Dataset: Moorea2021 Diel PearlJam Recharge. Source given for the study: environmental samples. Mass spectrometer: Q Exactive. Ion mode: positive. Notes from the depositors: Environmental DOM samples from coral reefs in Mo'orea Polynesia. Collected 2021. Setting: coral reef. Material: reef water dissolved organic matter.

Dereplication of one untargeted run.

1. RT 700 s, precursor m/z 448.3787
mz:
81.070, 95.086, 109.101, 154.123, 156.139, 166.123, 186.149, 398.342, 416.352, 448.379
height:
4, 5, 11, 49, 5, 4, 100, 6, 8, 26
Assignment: Ion formula probably C28H50NO3+.
Peak formulas, by exact mass: 81.070 C6H9+; 95.086 C7H11+; 109.101 C8H13+; 154.123 C9H16NO+; 156.139 C9H18NO+; 186.149 C10H20NO2+; 398.342 C27H44NO+ loss of CH6O2; 416.352 C27H46NO2+ loss of CH4O; 448.379 C28H50NO3+ (precursor)

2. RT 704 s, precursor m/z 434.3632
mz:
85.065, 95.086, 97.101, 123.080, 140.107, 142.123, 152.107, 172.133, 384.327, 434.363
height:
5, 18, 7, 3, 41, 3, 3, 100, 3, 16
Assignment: Ion formula probably C27H48NO3+.
Peak formulas, by exact mass: 85.065 C5H9O+; 95.086 C7H11+; 97.101 C7H13+; 140.107 C8H14NO+; 172.133 C9H18NO2+; 434.363 C27H48NO3+ (precursor)

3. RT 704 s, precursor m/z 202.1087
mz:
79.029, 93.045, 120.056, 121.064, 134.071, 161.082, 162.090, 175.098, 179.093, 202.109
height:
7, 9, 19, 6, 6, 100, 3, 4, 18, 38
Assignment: Ion formula C10H12N5+; adduct and structure open.
Peak formulas, by exact mass: 79.029 C4H3N2+ loss of C6H9N3; 93.045 C5H5N2+ loss of C5H7N3; 120.056 C6H6N3+ loss of C4H6N2; 134.071 C7H8N3+ loss of C3H4N2; 161.082 C8H9N4+ loss of C2H3N; 175.098 C9H11N4+ loss of HCN; 202.109 C10H12N5+ (precursor)

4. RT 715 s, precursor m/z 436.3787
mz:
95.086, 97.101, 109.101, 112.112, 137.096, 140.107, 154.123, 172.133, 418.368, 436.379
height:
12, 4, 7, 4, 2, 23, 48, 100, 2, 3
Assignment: Likely formula C27H49NO3 ([M+H]+, ion C27H50NO3+).
Peak formulas, by exact mass: 95.086 C7H11+; 97.101 C7H13+; 109.101 C8H13+; 112.112 C7H14N+; 140.107 C8H14NO+; 154.123 C9H16NO+; 172.133 C9H18NO2+; 436.379 C27H50NO3+ (precursor)

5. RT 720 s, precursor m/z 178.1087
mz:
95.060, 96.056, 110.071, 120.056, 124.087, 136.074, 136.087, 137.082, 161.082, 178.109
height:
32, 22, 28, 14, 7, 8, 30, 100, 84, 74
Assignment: Ion formula C8H12N5+; adduct and structure open.
Peak formulas, by exact mass: 95.060 C5H7N2+ loss of C3H5N3; 96.056 C4H6N3+ loss of C4H6N2; 110.071 C5H8N3+ loss of C3H4N2; 120.056 C6H6N3+ loss of C2H6N2; 124.087 C6H10N3+ loss of C2H2N2; 136.087 C7H10N3+ loss of CH2N2; 137.082 C6H9N4+ loss of C2H3N; 161.082 C8H9N4+ loss of NH3; 178.109 C8H12N5+ (precursor)
